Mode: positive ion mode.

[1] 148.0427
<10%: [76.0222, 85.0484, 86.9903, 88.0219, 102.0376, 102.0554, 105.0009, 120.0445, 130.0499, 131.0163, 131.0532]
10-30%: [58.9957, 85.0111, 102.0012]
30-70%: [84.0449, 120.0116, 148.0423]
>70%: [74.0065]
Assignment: Composition C5H10NO2S+; not identified further. (p = 0.94). It comes off at 0.4 min.
Annotated peaks: 58.9957 C2H3S+ (loss of C3H7NO2); 74.0065 C2H4NS+ (loss of C3H6O2); 84.0449 C4H6NO+ (loss of CH4OS); 85.0111 C4H5S+ (loss of CH5NO2); 86.9903 C3H3OS+ (loss of C2H7NO); 88.0219 C3H6NS+ (loss of C2H4O2); 102.0012 C3H4NOS+ (loss of C2H6O); 102.0376 C4H8NS+ (loss of CH2O2); 102.0554 C4H8NO2+ (loss of CH2S); 105.0009 C3H5O2S+ (loss of C2H5N); 120.0116 C3H6NO2S+ (loss of C2H4); 131.0163 C5H7O2S+ (loss of NH3); 148.0423 precursor

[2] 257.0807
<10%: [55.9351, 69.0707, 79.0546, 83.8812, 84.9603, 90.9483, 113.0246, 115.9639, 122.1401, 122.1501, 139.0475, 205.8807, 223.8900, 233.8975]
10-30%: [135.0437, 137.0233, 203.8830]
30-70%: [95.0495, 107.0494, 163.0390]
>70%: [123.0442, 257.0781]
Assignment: C15H12O4, [M+H]+: Dihydrodaidzein or an isomer (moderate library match). c1cc(O)ccc1C1COc2cc(O)ccc2C1=O. It comes off at 3.5 min.
Annotated peaks: 95.0495 C6H7O+; 107.0494 C7H7O+; 123.0442 C7H7O2+; 135.0437 C8H7O2+; 137.0233 C7H5O3+; 163.0390 C9H7O3+ (loss of C6H6O)

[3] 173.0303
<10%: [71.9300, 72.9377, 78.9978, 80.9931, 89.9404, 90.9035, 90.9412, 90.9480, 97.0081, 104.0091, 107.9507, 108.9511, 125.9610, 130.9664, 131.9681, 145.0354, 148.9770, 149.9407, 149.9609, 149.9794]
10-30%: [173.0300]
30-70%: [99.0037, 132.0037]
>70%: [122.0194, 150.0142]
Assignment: No annotation. It comes off at 4.0 min.

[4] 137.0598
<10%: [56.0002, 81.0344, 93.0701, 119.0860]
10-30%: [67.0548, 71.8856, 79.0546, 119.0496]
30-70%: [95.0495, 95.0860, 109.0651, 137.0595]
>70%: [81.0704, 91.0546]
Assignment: C8H9O2+; most likely C8H8O2 as [M+H]+. No structure assigned. (p = 0.78). It comes off at 0.2 min.
Candidates for C8H8O2 [M+H]+, with the chance of each: Phenylacetic acid, O=C(O)Cc1ccccc1 (10%); 4-Hydroxyphenylacetaldehyde, O=CCc1ccc(O)cc1 (4%); something else (86%)
Annotated peaks: 67.0548 C5H7+ (loss of C3H2O2); 79.0546 C6H7+ (loss of C2H2O2); 81.0344 C5H5O+ (loss of C3H4O); 81.0704 C6H9+ (loss of C2O2); 91.0546 C7H7+ (loss of CH2O2); 93.0701 C7H9+ (loss of CO2); 95.0495 C6H7O+ (loss of C2H2O); 109.0651 C7H9O+ (loss of CO); 119.0496 C8H7O+ (loss of H2O); 137.0595 precursor

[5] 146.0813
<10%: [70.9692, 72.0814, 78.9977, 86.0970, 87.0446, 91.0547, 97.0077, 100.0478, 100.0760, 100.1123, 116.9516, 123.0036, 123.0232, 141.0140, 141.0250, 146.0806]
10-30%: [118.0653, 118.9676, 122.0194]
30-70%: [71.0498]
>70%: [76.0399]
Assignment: Best ion formula, uncertain: C6H12NO3+. Another ion of the same compound would help confirm this. (p = 0.81). It comes off at 0.7 min.
Annotated peaks: 71.0498 C4H7O+ (loss of C2H5NO2); 72.0814 C4H10N+ (loss of C2H2O3); 76.0399 C2H6NO2+ (loss of C4H6O); 87.0446 C4H7O2+ (loss of C2H5NO); 100.0760 C5H10NO+ (loss of CH2O2); 146.0806 precursor

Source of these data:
Acquired on: Q Exactive
Run type: blank
Method: polar C18, positive mode, Q Exactive
Study: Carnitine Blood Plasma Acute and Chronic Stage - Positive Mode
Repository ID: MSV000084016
